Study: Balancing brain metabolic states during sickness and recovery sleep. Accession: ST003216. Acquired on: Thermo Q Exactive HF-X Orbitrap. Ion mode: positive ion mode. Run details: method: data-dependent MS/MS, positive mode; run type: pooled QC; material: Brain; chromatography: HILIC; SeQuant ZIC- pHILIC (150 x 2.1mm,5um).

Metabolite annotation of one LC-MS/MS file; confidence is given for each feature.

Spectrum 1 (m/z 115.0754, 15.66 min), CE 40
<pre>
57.0337: 6% (C3H5O+ (C3H6O lost))
69.0698: 100% (C5H9+ (CH2O2 lost))
70.0732: 14%
73.0647: 16% (C4H9O+ (C2H2O lost))
80.0575: 23%
97.0648: 44% (C6H9O+ (H2O lost))
97.0841: 13%
98.0679: 6%
</pre>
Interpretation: C6H11O2+; most likely C6H10O2 as [M+H]+. No structure assigned. Likely class: Lactones.
Structure candidates for C6H10O2 [M+H]+, most likely first: Caprolactone, O=C1CCCCCO1 (0.26) | Hexane-2,5-dione, CC(=O)CCC(C)=O (0.04) | Gamma-Caprolactone, CCC1CCC(=O)O1 (0.04) | 3,4-hexanedione, CCC(=O)C(=O)CC (0.04) | other (0.62)

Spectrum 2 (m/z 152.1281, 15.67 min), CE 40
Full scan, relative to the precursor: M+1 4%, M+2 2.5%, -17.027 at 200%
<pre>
56.0706: 4%
59.0492: 100% (C3H7O+ (C3H11NO2 lost))
73.0647: 72% (C4H9O+ (C2H9NO2 lost))
89.0595: 26% (C4H9O2+ (C2H9NO lost))
117.0910: 14% (C6H13O2+ (H2O + NH3 lost))
134.0597: 8%
135.1016: 22% (C6H15O3+ (NH3 lost))
</pre>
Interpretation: C6H18NO3+; most likely C6H14O3 as [M+NH4]+. No structure assigned.

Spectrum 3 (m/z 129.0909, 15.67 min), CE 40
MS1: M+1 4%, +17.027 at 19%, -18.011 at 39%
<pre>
55.0544: 47% (C4H7+ (C3H6O2 lost))
60.0445: 24%
69.0699: 75% (C5H9+ (C2H4O2 lost))
70.0732: 17%
71.0493: 43% (C4H7O+ (C3H6O lost))
83.0602: 19%
83.0854: 100% (C6H11+ (CH2O2 lost))
84.0443: 31%
111.0807: 55% (C7H11O+ (H2O lost))
129.0909: 35% (C7H13O2+ precursor)
</pre>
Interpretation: C7H13O2+; most likely C7H12O2 as [M+H]+. No structure assigned.

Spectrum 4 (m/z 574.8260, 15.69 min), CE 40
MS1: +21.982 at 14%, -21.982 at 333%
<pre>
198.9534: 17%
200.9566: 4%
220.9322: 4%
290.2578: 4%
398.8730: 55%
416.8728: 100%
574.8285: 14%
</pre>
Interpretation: No annotation.

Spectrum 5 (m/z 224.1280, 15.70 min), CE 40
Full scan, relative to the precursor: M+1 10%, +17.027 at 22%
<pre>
58.0653: 7% (C3H8N+ (C9H10O3 lost))
60.0810: 5% (C3H10N+ (C9H8O3 lost))
79.0542: 13% (C6H7+ (C6H11NO3 lost))
91.0541: 10% (C7H7+ (C5H11NO3 lost))
93.0698: 46% (C7H9+ (C5H9NO3 lost))
119.0491: 6% (C8H7O+ (C4H11NO2 lost))
121.0646: 16% (C8H9O+ (C4H9NO2 lost))
150.0267: 9%
165.0547: 33% (C9H9O3+ (C3H9N lost))
224.1279: 100% (C12H18NO3+ precursor)
</pre>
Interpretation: The ion is C12H18NO3+.
Structure candidates for C12H18NO3 [M]+, most likely first: tyrosine betaine, C[N+](C)(C)C(Cc1ccc(O)cc1)C(=O)O (0.10) | C[N+](C)(C)CC(OC(=O)O)c1ccccc1 (in silico) (0.05) | other (0.85)

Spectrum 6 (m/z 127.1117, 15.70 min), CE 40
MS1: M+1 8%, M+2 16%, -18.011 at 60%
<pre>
55.0544: 10% (C4H7+ (C4H8O lost))
57.0699: 10% (C4H9+ (C4H6O lost))
67.0544: 15% (C5H7+ (C3H8O lost))
73.0650: 20% (C4H9O+ (C4H6 lost))
79.0542: 23% (C6H7+ (C2H8O lost))
81.0698: 100% (C6H9+ (C2H6O lost))
109.0646: 75%
109.1013: 27% (C8H13+ (H2O lost))
127.1117: 17% (C8H15O+ precursor)
</pre>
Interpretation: C8H15O+; most likely C8H14O as [M+H]+. No structure assigned.

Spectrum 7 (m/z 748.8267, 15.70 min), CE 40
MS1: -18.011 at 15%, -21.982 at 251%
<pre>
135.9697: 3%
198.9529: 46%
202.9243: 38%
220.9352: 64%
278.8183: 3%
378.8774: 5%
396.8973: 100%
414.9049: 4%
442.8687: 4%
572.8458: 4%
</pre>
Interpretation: Not annotated.

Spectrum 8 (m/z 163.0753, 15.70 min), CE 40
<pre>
57.0701: 11%
89.0597: 7%
95.0492: 5% (C6H7O+ (C4H4O lost))
105.0335: 100% (C7H5O+ (C3H6O lost))
107.0855: 5% (C8H11+ (C2O2 lost))
117.0700: 6% (C9H9+ (CH2O2 lost))
133.0285: 5% (C8H5O2+ (C2H6 lost))
135.0444: 8% (C8H7O2+ (C2H4 lost))
145.0646: 11% (C10H9O+ (H2O lost))
163.0749: 32% (C10H11O2+ precursor)
</pre>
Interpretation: The ion is C10H11O2+.
Structure candidates for C10H10O2 [M+H]+, most likely first: Benzoylacetone, CC(=O)CC(=O)c1ccccc1 (0.18) | other (0.82)

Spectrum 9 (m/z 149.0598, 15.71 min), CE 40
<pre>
65.0386: 41% (C5H5+ (C4H4O2 lost))
93.0334: 22% (C6H5O+ (C3H4O lost))
105.0334: 13% (C7H5O+ (C2H4O lost))
111.0438: 13% (C6H7O2+ (C3H2 lost))
121.0283: 100% (C7H5O2+ (C2H4 lost))
121.0394: 36%
149.0592: 16% (C9H9O2+ precursor)
</pre>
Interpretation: The ion is C9H9O2+.
Structure candidates for C9H10O3 [M+H-H2O]+, most likely first: Ethyl salicylate, CCOC(=O)c1ccccc1O (0.20) | 2-Ethoxybenzoic acid, CCOc1ccccc1C(=O)O (0.03) | other (0.77)

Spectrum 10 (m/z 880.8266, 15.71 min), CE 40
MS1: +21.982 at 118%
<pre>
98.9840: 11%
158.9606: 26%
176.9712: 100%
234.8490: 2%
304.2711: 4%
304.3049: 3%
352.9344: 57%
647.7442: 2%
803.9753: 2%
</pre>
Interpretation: Not annotated.

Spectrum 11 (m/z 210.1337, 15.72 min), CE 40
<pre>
59.0493: 9% (C3H7O+ (C5H13NO4 lost))
70.0651: 24% (C4H8N+ (C4H12O5 lost))
88.0756: 63% (C4H10NO+ (C4H10O4 lost))
106.0862: 100% (C4H12NO2+ (C4H8O3 lost))
118.0860: 26% (C5H12NO2+ (C3H8O3 lost))
123.0109: 12%
192.1221: 6% (C8H18NO4+ (H2O lost))
210.1334: 96% (C8H20NO5+ precursor)
</pre>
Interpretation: The ion is C8H20NO5+.

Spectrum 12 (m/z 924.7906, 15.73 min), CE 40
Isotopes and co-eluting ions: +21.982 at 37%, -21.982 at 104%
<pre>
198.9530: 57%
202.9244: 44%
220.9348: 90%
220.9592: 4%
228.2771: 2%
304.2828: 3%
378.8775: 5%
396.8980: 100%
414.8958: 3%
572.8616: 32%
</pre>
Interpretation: No confident match or formula.

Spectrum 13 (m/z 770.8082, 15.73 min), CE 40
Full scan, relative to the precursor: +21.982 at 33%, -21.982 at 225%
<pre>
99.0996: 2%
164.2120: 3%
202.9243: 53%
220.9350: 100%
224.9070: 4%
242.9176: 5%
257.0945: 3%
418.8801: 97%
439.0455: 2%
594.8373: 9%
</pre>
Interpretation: Unassigned.

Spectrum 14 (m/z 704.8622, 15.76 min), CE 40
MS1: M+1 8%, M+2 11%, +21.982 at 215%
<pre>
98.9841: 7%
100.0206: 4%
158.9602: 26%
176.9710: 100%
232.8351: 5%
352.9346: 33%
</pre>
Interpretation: No confident match or formula.

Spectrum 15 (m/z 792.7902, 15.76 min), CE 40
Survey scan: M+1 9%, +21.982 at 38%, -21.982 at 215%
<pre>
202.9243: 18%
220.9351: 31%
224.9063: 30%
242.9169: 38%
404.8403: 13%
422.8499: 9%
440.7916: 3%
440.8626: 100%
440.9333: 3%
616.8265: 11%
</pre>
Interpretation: No annotation.

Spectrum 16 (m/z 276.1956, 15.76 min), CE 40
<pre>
57.0701: 16% (C4H9+)
177.1270: 11% (C12H17O+ (C5H9NO lost))
178.1222: 10% (C11H16NO+ (C6H10O lost))
217.1593: 6% (C15H21O+ (C2H5NO lost))
218.1544: 5% (C14H20NO+ (C3H6O lost))
233.1909: 12%
234.1848: 100% (C15H24NO+ (C2H2O lost))
258.9187: 7%
270.9072: 7%
276.1959: 33% (C17H26NO2+ precursor)
</pre>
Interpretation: The ion is C17H26NO2+.
Structure candidates for C17H25NO2 [M+H]+, most likely first: CC(C)(C)c1cc(C2CC(=O)N2)cc(C(C)(C)C)c1O (in silico) (0.10) | 3-(3,5-ditert-butyl-2-hydroxyphenyl)prop-2-enamide, CC(C)(C)c1cc(C=CC(N)=O)c(O)c(C(C)(C)C)c1 (0.03) | other (0.87)

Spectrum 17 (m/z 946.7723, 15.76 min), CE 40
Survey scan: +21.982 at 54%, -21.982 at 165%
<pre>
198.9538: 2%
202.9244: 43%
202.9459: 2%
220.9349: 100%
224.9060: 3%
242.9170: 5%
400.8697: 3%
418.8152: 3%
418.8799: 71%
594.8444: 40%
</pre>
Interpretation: No annotation.

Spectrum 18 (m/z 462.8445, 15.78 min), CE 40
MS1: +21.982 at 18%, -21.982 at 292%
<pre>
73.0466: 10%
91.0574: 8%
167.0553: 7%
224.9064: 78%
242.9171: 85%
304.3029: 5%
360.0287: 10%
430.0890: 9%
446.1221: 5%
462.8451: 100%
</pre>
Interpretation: Unassigned.

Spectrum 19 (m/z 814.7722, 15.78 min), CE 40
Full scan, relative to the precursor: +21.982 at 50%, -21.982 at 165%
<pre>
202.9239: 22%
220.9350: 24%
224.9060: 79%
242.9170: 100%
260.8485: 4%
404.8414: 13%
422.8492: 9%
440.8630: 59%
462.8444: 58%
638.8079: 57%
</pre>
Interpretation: Unknown.

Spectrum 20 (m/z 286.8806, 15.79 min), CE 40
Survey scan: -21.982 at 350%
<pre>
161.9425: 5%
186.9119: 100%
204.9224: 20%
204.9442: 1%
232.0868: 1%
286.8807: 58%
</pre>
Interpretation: Not annotated.

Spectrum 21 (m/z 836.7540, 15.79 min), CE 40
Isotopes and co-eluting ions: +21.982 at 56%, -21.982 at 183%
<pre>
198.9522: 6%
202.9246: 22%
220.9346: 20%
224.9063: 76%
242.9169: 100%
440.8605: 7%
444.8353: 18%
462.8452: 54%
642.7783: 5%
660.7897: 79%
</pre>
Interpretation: Not annotated.

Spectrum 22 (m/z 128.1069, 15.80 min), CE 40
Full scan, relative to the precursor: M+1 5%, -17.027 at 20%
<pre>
57.0450: 2%
58.0653: 6% (C3H8N+ (C4H6O lost))
60.0445: 20% (C2H6NO+ (C5H8 lost))
69.0699: 23% (C5H9+ (C2H5NO lost))
82.0650: 3% (C5H8N+ (C2H6O lost))
83.0852: 2% (C6H11+ (CH3NO lost))
100.0756: 7% (C5H10NO+ (C2H4 lost))
128.1069: 100% (C7H14NO+ precursor)
</pre>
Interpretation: The ion is C7H14NO+.

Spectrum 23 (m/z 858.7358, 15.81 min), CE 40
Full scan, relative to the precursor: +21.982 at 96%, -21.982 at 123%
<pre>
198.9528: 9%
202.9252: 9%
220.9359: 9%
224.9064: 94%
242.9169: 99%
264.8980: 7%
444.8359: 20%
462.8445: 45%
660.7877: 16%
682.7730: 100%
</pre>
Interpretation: Unknown.

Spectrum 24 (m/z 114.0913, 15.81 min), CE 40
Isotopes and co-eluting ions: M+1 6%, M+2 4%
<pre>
55.0544: 7% (C4H7+ (C2H5NO lost))
62.0051: 7%
69.0699: 100% (C5H9+ (CH3NO lost))
70.0733: 15%
72.0803: 8% (C4H10N+ (C2H2O lost))
73.0647: 14% (C4H9O+ (C2H3N lost))
80.0575: 27%
97.0647: 44% (C6H9O+ (NH3 lost))
97.0841: 25%
98.0681: 10%
</pre>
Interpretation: The ion is C6H12NO+.

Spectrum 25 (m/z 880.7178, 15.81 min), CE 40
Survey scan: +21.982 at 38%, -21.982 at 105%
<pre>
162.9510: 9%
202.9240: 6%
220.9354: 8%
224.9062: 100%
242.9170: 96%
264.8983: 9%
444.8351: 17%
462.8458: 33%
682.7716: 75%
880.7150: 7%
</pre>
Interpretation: Not annotated.

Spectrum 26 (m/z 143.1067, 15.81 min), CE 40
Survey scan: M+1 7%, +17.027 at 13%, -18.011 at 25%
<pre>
55.0544: 40% (C4H7+ (C4H8O2 lost))
59.0493: 50% (C3H7O+ (C5H8O lost))
69.0699: 13% (C5H9+ (C3H6O2 lost))
71.0493: 11% (C4H7O+ (C4H8O lost))
73.0648: 9% (C4H9O+ (C4H6O lost))
83.0856: 27% (C6H11+ (C2H4O2 lost))
85.0650: 9% (C5H9O+ (C3H6O lost))
97.1011: 100% (C7H13+ (CH2O2 lost))
125.0961: 18% (C8H13O+ (H2O lost))
143.1069: 46% (C8H15O2+ precursor)
</pre>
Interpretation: C8H15O2+; most likely C8H14O2 as [M+H]+. No structure assigned.

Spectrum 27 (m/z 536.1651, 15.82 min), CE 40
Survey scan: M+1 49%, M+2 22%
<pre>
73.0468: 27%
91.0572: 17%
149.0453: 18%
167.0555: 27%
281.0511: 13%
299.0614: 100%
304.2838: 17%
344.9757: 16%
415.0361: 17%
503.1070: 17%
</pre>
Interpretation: No confident match or formula.

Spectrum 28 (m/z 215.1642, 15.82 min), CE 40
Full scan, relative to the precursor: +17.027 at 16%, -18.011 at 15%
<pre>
55.0546: 6% (C4H7+ (C8H16O3 lost))
71.0492: 13% (C4H7O+ (C8H16O2 lost))
72.9763: 5%
73.0650: 6% (C4H9O+ (C8H14O2 lost))
98.9473: 6%
109.1013: 16% (C8H13+ (C4H10O3 lost))
125.0068: 9%
127.1116: 100% (C8H15O+ (C4H8O2 lost))
168.9138: 6%
</pre>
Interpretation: The ion is C12H23O3+.

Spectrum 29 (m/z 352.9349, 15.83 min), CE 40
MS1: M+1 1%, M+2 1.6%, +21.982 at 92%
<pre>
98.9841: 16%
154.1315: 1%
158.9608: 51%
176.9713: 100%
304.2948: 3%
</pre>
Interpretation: Unknown.

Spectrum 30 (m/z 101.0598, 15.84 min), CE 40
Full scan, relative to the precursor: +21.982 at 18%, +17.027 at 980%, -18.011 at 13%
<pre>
55.0544: 100% (C4H7+ (CH2O2 lost))
59.0492: 39% (C3H7O+ (C2H2O lost))
59.0604: 59%
83.0489: 56% (C5H7O+ (H2O lost))
101.0598: 79% (C5H9O2+ precursor)
</pre>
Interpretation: C5H9O2+; most likely C5H8O2 as [M+H]+. No structure assigned.
Structure candidates for C5H8O2 [M+H]+, most likely first: 5-valerolactone, O=C1CCCCO1 (0.14) | 4-pentenoic acid, C=CCCC(=O)O (0.08) | Gamma-Valerolactone, CC1CCC(=O)O1 (0.06) | Tiglic acid, CC=C(C)C(=O)O (0.04) | Acetylacetone, CC(=O)CC(C)=O (0.03) | other (0.65)
